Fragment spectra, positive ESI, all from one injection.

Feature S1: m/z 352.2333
[67.0551, 16] [C5H7+] [72.0817, 19] [79.0551, 14] [C6H7+] [81.0343, 100] [C5H5O+] [81.0706, 16] [C6H9+] [83.0863, 24] [C6H11+] [91.0548, 19] [C7H7+] [93.0708, 14] [C7H9+] [95.0496, 27] [C6H7O+] [98.9756, 16] [105.0703, 15] [C8H9+] [111.0811, 12] [C7H11O+] [119.0862, 19] [C9H11+] [129.0702, 12] [C10H9+] [131.0859, 13] [C10H11+] [133.1014, 18] [C10H13+] [151.1118, 13] [C10H15O+] [157.1014, 13] [C12H13+] [175.1118, 15] [C12H15O+] [193.1226, 89] [C12H17O2+] [267.1598, 54] [C15H23O4+ (loss of CH11NO3)] [285.1698, 73] [C15H25O5+ (loss of CH9NO2)]
Likely formula C16H30O7 ([M+NH4]+, ion C16H34NO7+). Estimated probability 0.96. Energy setting: 27.5.

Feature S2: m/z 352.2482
[55.0552, 15] [C4H7+] [67.0551, 31] [C5H7+] [69.0707, 38] [C5H9+] [79.0550, 29] [C6H7+] [80.0502, 26] [C5H6N+] [81.0706, 33] [C6H9+] [91.0548, 28] [C7H7+] [93.0705, 28] [C7H9+] [94.0658, 18] [C6H8N+] [95.0861, 23] [C7H11+] [105.0705, 29] [C8H9+] [107.0861, 25] [C8H11+] [119.0861, 21] [C9H11+] [133.1014, 20] [C10H13+] [154.1225, 17] [C9H16NO+] [204.1387, 19] [C13H18NO+] [222.1492, 36] [C13H20NO2+] [274.2164, 20] [C18H28NO+ (loss of C2H6O3)] [275.2008, 44] [C18H27O2+ (loss of C2H7NO2)] [292.2272, 98] [C18H30NO2+ (loss of C2H4O2)] [334.2380, 21] [C20H32NO3+ (loss of H2O)] [352.2493, 100] [precursor]
The ion is C20H34NO4+. Estimated probability 0.99. Energy setting: 27.5.

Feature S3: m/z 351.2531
[55.0551, 17] [C4H7+] [57.0344, 13] [C3H5O+] [67.0551, 50] [C5H7+] [69.0707, 17] [C5H9+] [71.0863, 52] [C5H11+] [79.0549, 38] [C6H7+] [81.0706, 46] [C6H9+] [91.0549, 27] [C7H7+] [93.0705, 52] [C7H9+] [95.0861, 33] [C7H11+] [99.0809, 31] [C6H11O+] [105.0703, 19] [C8H9+] [107.0859, 29] [C8H11+] [109.1016, 16] [C8H13+] [119.0858, 16] [C9H11+] [121.1015, 23] [C9H13+] [133.1013, 13] [C10H13+] [135.1170, 30] [C10H15+] [151.1118, 21] [C10H15O+] [179.1431, 100] [C12H19O+] [277.2162, 46] [C18H29O2+ (loss of C3H6O2)] [351.2533, 53] [precursor]
The ion is C21H35O4+. Estimated probability 1.00. Energy setting: 27.5.

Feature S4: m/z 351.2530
[55.0551, 27] [C4H7+] [67.0551, 75] [C5H7+] [69.0707, 27] [C5H9+] [71.0864, 61] [C5H11+] [79.0550, 58] [C6H7+] [81.0706, 71] [C6H9+] [91.0548, 44] [C7H7+] [93.0705, 78] [C7H9+] [95.0861, 52] [C7H11+] [99.0810, 39] [C6H11O+] [105.0703, 34] [C8H9+] [107.0859, 42] [C8H11+] [109.1017, 23] [C8H13+] [119.0858, 31] [C9H11+] [121.1015, 34] [C9H13+] [135.1170, 39] [C10H15+] [151.1120, 25] [C10H15O+] [161.1326, 25] [C12H17+] [179.1432, 100] [C12H19O+] [259.2062, 23] [C18H27O+ (loss of C3H8O3)] [277.2162, 59] [C18H29O2+ (loss of C3H6O2)] [351.2534, 83] [precursor]
The ion is C21H35O4+. Estimated probability 1.00. Energy setting: 27.5.

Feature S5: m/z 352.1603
[53.0396, 5] [C4H5+] [57.0342, 5] [C3H5O+] [61.0292, 6] [C2H5O2+] [69.0343, 33] [C4H5O+] [69.0707, 86] [C5H9+] [71.0502, 4] [73.0292, 6] [C3H5O2+] [81.0342, 19] [C5H5O+] [85.0291, 88] [C4H5O2+] [86.0971, 7] [87.0083, 51] [C3H3O3+] [91.0550, 4] [97.0289, 53] [C5H5O2+] [99.0446, 12] [C5H7O2+] [104.0711, 5] [105.0187, 100] [C3H5O4+] [109.0289, 20] [C6H5O2+] [127.0392, 83] [C6H7O3+] [145.0497, 64] [C6H9O4+] [159.0291, 13] [C6H7O5+] [231.0500, 34] [249.0610, 18] [C9H13O8+]
Likely formula C14H22O9 ([M+NH4]+, ion C14H26NO9+). Estimated probability 0.99. Energy setting: 27.5.
Structure candidates for C14H22O9 [M+NH4]+, most likely first: 0.10 CC(C)=CCOC1OC(COC(=O)CC(=O)O)C(O)C(O)C1O (in silico); 0.04 C=CC(C)(C)OC1OC(COC(=O)CC(=O)O)C(O)C(O)C1O (in silico); 0.86 not listed

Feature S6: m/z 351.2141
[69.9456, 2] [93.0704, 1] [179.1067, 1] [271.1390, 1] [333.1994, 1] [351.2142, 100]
No annotation. Energy setting: 27.5.

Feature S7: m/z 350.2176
[55.0551, 4] [C4H7+] [60.0454, 17] [67.0550, 5] [C5H7+] [69.0706, 4] [C5H9+] [70.0657, 3] [71.0500, 14] [C4H7O+] [73.0656, 3] [79.0550, 6] [C6H7+] [81.0706, 21] [C6H9+] [85.0292, 4] [91.0549, 4] [93.0704, 14] [C7H9+] [95.0863, 5] [C7H11+] [107.0861, 11] [C8H11+] [109.1018, 4] [C8H13+] [135.1170, 17] [C10H15+] [147.0437, 4] [153.1276, 100] [C10H17O+] [165.0911, 3] [170.0816, 6] [C8H12NO3+] [259.1335, 3] [332.2793, 5]
The ion is C16H32NO7+. Estimated probability 1.00. Energy setting: 27.5.

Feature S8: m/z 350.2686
[55.0552, 8] [C4H7+] [58.0660, 8] [C3H8N+] [60.0453, 8] [C2H6NO+] [67.0550, 13] [C5H7+] [69.0706, 6] [C5H9+] [79.0550, 17] [C6H7+] [81.0706, 21] [C6H9+] [83.0500, 8] [C5H7O+] [91.0547, 7] [C7H7+] [93.0704, 21] [C7H9+] [95.0862, 12] [C7H11+] [98.0969, 5] [C6H12N+] [105.0703, 5] [C8H9+] [107.0859, 13] [C8H11+] [111.0446, 7] [C6H7O2+] [119.0859, 6] [C9H11+] [121.1015, 8] [C9H13+] [151.0964, 5] [177.1273, 5] [C12H17O+] [292.2266, 9] [308.2590, 10] [C19H34NO2+ (loss of C2H2O)] [350.2693, 100] [precursor]
The ion is C21H36NO3+. Estimated probability 1.00. Energy setting: 27.5.

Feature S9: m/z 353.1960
[67.0550, 21] [C5H7+] [69.0344, 20] [C4H5O+] [69.0707, 15] [C5H9+] [71.0500, 29] [C4H7O+] [81.0706, 48] [C6H9+] [85.0291, 21] [C4H5O2+] [95.0862, 42] [C7H11+] [105.0705, 19] [C8H9+] [107.0861, 34] [C8H11+] [119.0861, 17] [C9H11+] [121.0651, 21] [C8H9O+] [121.1017, 24] [C9H13+] [131.0858, 18] [C10H11+] [133.1014, 20] [C10H13+] [135.0807, 19] [C9H11O+] [155.1430, 38] [C10H19O+] [173.1327, 39] [C13H17+] [173.1540, 19] [C10H21O2+] [175.1483, 23] [C13H19+] [191.1434, 100] [C13H19O+] [191.1638, 17] [C10H23O3+] [353.1962, 17] [precursor]
The ion is C19H29O6+. Estimated probability 0.99. Energy setting: 27.5.

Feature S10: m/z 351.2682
[67.0550, 22] [C5H7+] [69.0707, 52] [C5H9+] [79.0548, 29] [C6H7+] [81.0706, 57] [C6H9+] [91.0548, 45] [C7H7+] [93.0705, 62] [C7H9+] [95.0861, 58] [C7H11+] [105.0703, 76] [C8H9+] [107.0860, 50] [C8H11+] [109.1016, 54] [C8H13+] [119.0859, 100] [C9H11+] [121.1013, 48] [C9H13+] [131.0859, 37] [C10H11+] [133.1010, 39] [C10H13+] [143.0858, 29] [C11H11+] [145.1013, 51] [C11H13+] [147.1170, 25] [C11H15+] [157.1016, 30] [C12H13+] [159.1167, 26] [C12H15+] [161.0963, 47] [C11H13O+] [171.1169, 28] [C13H15+] [351.2688, 26] [precursor]
The ion is C25H35O+. Class: Prenol lipids. Estimated probability 1.00. Energy setting: 27.5.

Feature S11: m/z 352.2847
[57.0709, 11] [C4H9+] [67.0551, 27] [C5H7+] [69.0708, 19] [C5H9+] [79.0548, 16] [C6H7+] [81.0706, 49] [C6H9+] [91.0549, 18] [C7H7+] [93.0705, 26] [C7H9+] [95.0863, 27] [C7H11+] [105.0705, 28] [C8H9+] [107.0498, 11] [C7H7O+] [107.0862, 16] [C8H11+] [119.0859, 13] [C9H11+] [121.1019, 18] [C9H13+] [131.0859, 10] [C10H11+] [133.1015, 29] [C10H13+] [135.1167, 12] [C10H15+] [145.1017, 11] [C11H13+] [147.1179, 11] [C11H15+] [209.1539, 11] [C13H21O2+] [275.2014, 100] [C18H27O2+ (loss of C3H11NO)] [307.2264, 49] [334.2431, 14]
The ion is C21H38NO3+. Estimated probability 1.00. Energy setting: 27.5.

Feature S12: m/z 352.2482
[56.0504, 14] [C3H6N+] [58.0661, 23] [C3H8N+] [67.0551, 36] [C5H7+] [69.0708, 18] [C5H9+] [79.0550, 20] [C6H7+] [81.0706, 24] [C6H9+] [91.0549, 22] [C7H7+] [93.0705, 23] [C7H9+] [95.0862, 23] [C7H11+] [105.0703, 18] [C8H9+] [107.0860, 14] [C8H11+] [109.1017, 25] [C8H13+] [119.0858, 19] [C9H11+] [121.1015, 13] [C9H13+] [133.1015, 15] [C10H13+] [137.0961, 13] [C9H13O+] [154.1228, 100] [C9H16NO+] [172.1333, 49] [C9H18NO2+] [196.1333, 42] [C11H18NO2+] [214.1441, 12] [C11H20NO3+] [275.2006, 19] [C18H27O2+ (loss of C2H7NO2)] [352.2498, 71] [precursor]
The ion is best explained as C20H34NO4+. Energy setting: 27.5.

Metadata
Species named by the depositors: Calystegia hederacea
Instrument: Q Exactive
Dataset: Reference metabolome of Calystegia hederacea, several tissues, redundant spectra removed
